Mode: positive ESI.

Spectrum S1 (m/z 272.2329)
(70.065,86) C4H8N+ | (72.081,98) C4H10N+ | (84.081,57) C5H10N+ loss of C9H20N2O2 | (86.096,86) C5H12N+ loss of C9H18N2O2 | (100.076,1000) C5H10NO+ loss of C9H20N2O | (101.079,67) | (129.102,42) C6H13N2O+ loss of C8H17NO | (156.138,136) C9H18NO+ loss of C5H12N2O | (255.207,54) C14H27N2O2+ loss of NH3 | (272.233,800) C14H30N3O2+ precursor
Result: C14H30N3O2+; most likely C14H29N3O2 as [M+H]+. No structure assigned. Confidence 0.91. RT 84 s.

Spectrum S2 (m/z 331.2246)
(70.065,258) C4H8N+ | (72.081,164) C4H10N+ | (74.060,59) C3H8NO+ | (84.045,71) C4H6NO+ | (84.081,995) C5H10N+ | (85.028,66) C4H5O2+ | (85.085,49) | (86.096,382) C5H12N+ | (102.056,43) C4H8NO2+ | (116.071,87) C5H10NO2+ | (123.045,49) C7H7O2+ | (129.104,72) | (130.086,1000) C6H12NO2+ | (131.090,80) | (136.076,64) C8H10NO+ loss of C8H21NO4 | (157.136,53) | (161.098,93) | (171.115,43) | (179.107,144) C11H15O2+ loss of C5H16N2O3 | (187.147,52) | (189.091,132) | (202.147,42) | (207.102,138) | (229.154,66) C11H21N2O3+ loss of C5H10O2 | (230.160,42) | (268.190,209) C15H26NO3+ loss of CH5NO2 | (269.199,49) | (331.223,701) C16H31N2O5+ precursor
Result: C16H31N2O5+; most likely C16H30N2O5 as [M+H]+. No structure assigned. Confidence 0.95. RT 93 s.

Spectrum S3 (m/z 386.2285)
(70.065,107) C4H8N+ | (72.081,58) C4H10N+ | (83.060,25) C4H7N2+ | (84.045,19) C4H6NO+ | (84.081,43) C5H10N+ | (86.096,89) C5H12N+ | (95.060,65) C5H7N2+ | (110.071,409) C5H8N3+ | (111.075,24) | (112.087,54) C5H10N3+ | (116.071,23) C5H10NO2+ | (129.102,27) C6H13N2O+ | (156.077,182) C6H10N3O2+ | (229.154,18) C11H21N2O3+ loss of C7H11NO3 | (340.223,224) C17H30N3O4+ loss of CH2O2 | (341.228,48) | (342.241,19) C17H32N3O4+ loss of CO2 | (386.228,1000) C18H32N3O6+ precursor
Result: Best ion formula, uncertain: C18H32N3O6+. Confidence 0.89. RT 101 s.

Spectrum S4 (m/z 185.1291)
(55.055,120) C4H7+ loss of C5H10N2O2 | (55.935,74) | (72.081,57) C4H10N+ loss of C5H7NO2 | (83.086,271) C6H11+ loss of C3H6N2O2 | (84.044,64) C4H6NO+ loss of C5H11NO | (84.081,69) C5H10N+ loss of C4H7NO2 | (86.096,115) C5H12N+ loss of C4H5NO2 | (88.022,54) | (105.935,45) | (110.071,59) | (123.945,59) | (126.055,154) C6H8NO2+ loss of C3H9N | (126.091,1000) C7H12NO+ loss of C2H5NO | (127.095,91) | (128.951,53) | (139.076,46) C8H11O2+ loss of CH6N2 | (144.065,42) | (146.961,49) | (151.025,74) | (153.026,44) | (162.031,53) | (163.940,118) | (166.086,54) | (168.101,56) C9H14NO2+ loss of NH3 | (181.951,81) | (185.129,260) C9H17N2O2+ precursor
Result: Composition C9H17N2O2+; not identified further. Confidence 0.96. RT 103 s.

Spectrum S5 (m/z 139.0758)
(55.018,1000) C3H3O+ loss of C5H8O | (55.055,292) C4H7+ loss of C4H4O2 | (56.965,133) | (67.055,100) C5H7+ loss of C3H4O2 | (69.071,87) C5H9+ loss of C3H2O2 | (74.097,94) | (79.055,55) C6H7+ loss of C2H4O2 | (80.946,88) | (83.086,498) C6H11+ loss of C2O2 | (91.055,62) C7H7+ loss of CH4O2 | (93.070,254) C7H9+ loss of CH2O2 | (94.066,63) | (95.049,161) C6H7O+ loss of C2H4O | (95.086,97) C7H11+ loss of CO2 | (97.066,61) C6H9O+ loss of C2H2O | (98.985,56) | (111.082,396) | (111.970,109) | (112.077,71) | (115.972,70) | (116.968,937) | (117.967,59) | (121.041,89) | (121.066,68) | (129.981,62) | (139.077,114)
Result: Composition C8H11O2+; not identified further. Confidence 0.96. RT 106 s.

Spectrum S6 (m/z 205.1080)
(70.066,51) | (79.055,92) C6H7+ loss of C3H10O5 | (81.070,217) C6H9+ loss of C3H8O5 | (84.045,44) | (84.082,84) | (95.086,270) C7H11+ loss of C2H6O5 | (105.070,141) C8H9+ loss of CH8O5 | (110.072,44) | (123.081,1000) C8H11O+ loss of CH6O4 | (124.084,108) | (126.055,63) | (133.067,80) | (138.057,48) | (141.091,155) C8H13O2+ loss of CH2O2 + H2O | (146.060,117) | (147.082,58) | (151.075,884) C9H11O2+ loss of 3 H2O | (152.079,128) | (161.060,60) | (169.086,94) C9H13O3+ loss of 2 H2O | (175.078,54) | (187.099,101) | (188.071,163)
Result: C9H17O5+; most likely C9H16O5 as [M+H]+. No structure assigned. Confidence 0.99. RT 115 s.
Structure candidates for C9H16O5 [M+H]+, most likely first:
4-hydroxynonanedioic acid, O=C(O)CCCCC(O)CCC(=O)O, p=14%
3-hydroxynonanedioic acid, O=C(O)CCCCCC(O)CC(=O)O (in silico), p=3%
something else, p=83%

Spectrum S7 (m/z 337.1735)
(70.065,147) C4H8N+ | (72.081,278) C4H10N+ | (84.081,83) C5H10N+ | (86.097,225) C5H12N+ | (120.081,111) C8H10N+ | (124.076,144) C7H10NO+ | (126.022,167) | (136.076,75) C8H10NO+ | (138.092,1000) C8H12NO+ loss of C7H14NNaO4 | (139.095,106) | (140.071,58) C7H10NO2+ loss of C8H16NNaO3 | (143.118,251) C7H15N2O+ loss of C8H11NaO4 | (164.073,60) | (168.068,76) | (171.113,69) | (176.107,81) C11H14NO+ loss of C4H12NNaO4 | (182.081,100) C9H12NO3+ loss of C6H14NNaO2 | (192.138,71) C12H18NO+ loss of C3H8NNaO4 | (196.097,663) C10H14NO3+ loss of C5H12NNaO2 | (197.100,80) | (200.092,566) C9H14NO4+ loss of C6H12NNaO | (201.096,67) | (216.138,87) C14H18NO+ loss of CH8NNaO4 | (234.127,64) | (234.149,998) C14H20NO2+ loss of CH6NNaO3 | (235.152,136) | (256.131,153) | (274.110,58)
Result: Composition C15H26N2NaO5+; not identified further. This ion alone may not settle the call. Confidence 0.95. RT 133 s.

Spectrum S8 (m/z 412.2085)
(60.081,51) C3H10N+ | (70.065,134) C4H8N+ | (72.081,83) C4H10N+ | (84.081,46) C5H10N+ | (86.096,322) C5H12N+ | (104.107,1000) C5H14NO+ | (105.110,52) | (109.101,42) C8H13+ | (116.071,60) C5H10NO2+ | (120.081,114) C8H10N+ | (125.000,56) C2H6O4P+ | (184.074,995) C5H15NO4P+ | (185.077,58) | (394.199,44) C17H33NO7P+ loss of H2O | (412.207,191) C17H35NO8P+ precursor
Result: C17H35NO8P+; most likely C17H34NO8P as [M+H]+. No structure assigned. Confidence 0.92. RT 138 s.

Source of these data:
Sample origin: Mus musculus
Instrument: Q-Exactive
Preparation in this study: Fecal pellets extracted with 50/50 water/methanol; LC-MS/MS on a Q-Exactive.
Cage: 11
Dose: 4 weeks
Material: feces
Genotype: LDLR knockout
Setting: On counter
Time: collection 2
Medium: high-fat diet
Latitude and longitude as deposited: 32.84 N, 117.26 W
Extract: 50/50 water/methanol
Treatment: room air control
Title: Mouse Fecal Metabolites
Tags: Mouse, Fecal, Feces
Repository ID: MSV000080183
